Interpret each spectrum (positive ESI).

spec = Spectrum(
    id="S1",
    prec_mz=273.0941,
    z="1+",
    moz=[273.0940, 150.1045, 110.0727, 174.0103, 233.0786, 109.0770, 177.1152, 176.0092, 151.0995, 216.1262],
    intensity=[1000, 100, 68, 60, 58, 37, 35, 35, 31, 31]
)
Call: Unassigned. Retention time: 7.5 min.

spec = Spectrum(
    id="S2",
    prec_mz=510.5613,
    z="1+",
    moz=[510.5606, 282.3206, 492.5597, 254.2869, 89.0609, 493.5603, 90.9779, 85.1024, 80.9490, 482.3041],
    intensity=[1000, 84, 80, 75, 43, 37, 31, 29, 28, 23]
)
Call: No confident match or formula. Retention time: 7.7 min.

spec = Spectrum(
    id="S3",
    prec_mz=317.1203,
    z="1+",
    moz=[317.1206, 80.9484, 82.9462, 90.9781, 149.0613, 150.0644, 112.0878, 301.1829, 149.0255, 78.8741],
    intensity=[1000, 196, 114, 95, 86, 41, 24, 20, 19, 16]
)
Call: Unassigned. Retention time: 7.4 min.

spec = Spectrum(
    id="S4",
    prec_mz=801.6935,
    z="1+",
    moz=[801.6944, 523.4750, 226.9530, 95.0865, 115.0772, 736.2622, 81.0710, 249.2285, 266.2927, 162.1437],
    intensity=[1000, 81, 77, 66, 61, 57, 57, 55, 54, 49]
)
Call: No annotation. Retention time: 7.5 min.

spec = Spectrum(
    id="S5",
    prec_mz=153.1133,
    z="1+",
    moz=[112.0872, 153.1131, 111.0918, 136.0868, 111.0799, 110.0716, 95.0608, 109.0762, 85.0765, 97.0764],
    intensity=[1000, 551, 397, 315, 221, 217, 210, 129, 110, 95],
    assignment=["C5H10N3+ loss of C2H3N", "C7H13N4+ (precursor)", "C6H11N2+ loss of CH2N2", "C7H10N3+ loss of NH3", "", "C5H8N3+ loss of C2H5N", "C5H7N2+ loss of C2H6N2", "C6H9N2+ loss of CH4N2", "C4H9N2+ loss of C3H4N2", "C5H9N2+ loss of C2H4N2"]
)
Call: Composition C7H13N4+; not identified further. Retention time: 7.4 min.

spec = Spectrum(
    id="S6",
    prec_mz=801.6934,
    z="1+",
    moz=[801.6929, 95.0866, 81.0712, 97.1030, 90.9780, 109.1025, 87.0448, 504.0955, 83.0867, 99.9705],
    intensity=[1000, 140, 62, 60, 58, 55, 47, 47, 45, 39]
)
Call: No annotation. Retention time: 7.3 min.

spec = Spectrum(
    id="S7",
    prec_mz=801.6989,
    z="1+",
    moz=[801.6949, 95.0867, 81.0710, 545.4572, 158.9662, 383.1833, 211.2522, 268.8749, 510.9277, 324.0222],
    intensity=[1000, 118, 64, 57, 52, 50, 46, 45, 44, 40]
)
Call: Unassigned. Retention time: 7.6 min.

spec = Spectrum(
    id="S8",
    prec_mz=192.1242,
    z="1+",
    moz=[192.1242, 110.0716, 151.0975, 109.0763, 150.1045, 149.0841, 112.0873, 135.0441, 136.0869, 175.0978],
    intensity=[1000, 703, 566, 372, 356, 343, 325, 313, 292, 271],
    assignment=["C9H14N5+ (precursor)", "C5H8N3+ loss of C4H6N2", "C7H11N4+ loss of C2H3N", "C6H9N2+ loss of C3H5N3", "", "", "C5H10N3+ loss of C4H4N2", "", "C7H10N3+ loss of C2H4N2", "C9H11N4+ loss of NH3"]
)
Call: Composition C9H14N5+; not identified further. Retention time: 7.4 min.

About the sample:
Organism listed for the study: Bike
MS platform: Q Exactive
Study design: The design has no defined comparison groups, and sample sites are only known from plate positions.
Preparation in this study: Surfaces swabbed with prewashed 50% ethanol swabs; data-dependent MS/MS on a Q Exactive.
Run details: material: swab of bike, helmet or lock surface; extract: 50% ethanol swab; setting: bike and helmet surfaces
Project: Wide MS Course Human Habitat Group 1
Repository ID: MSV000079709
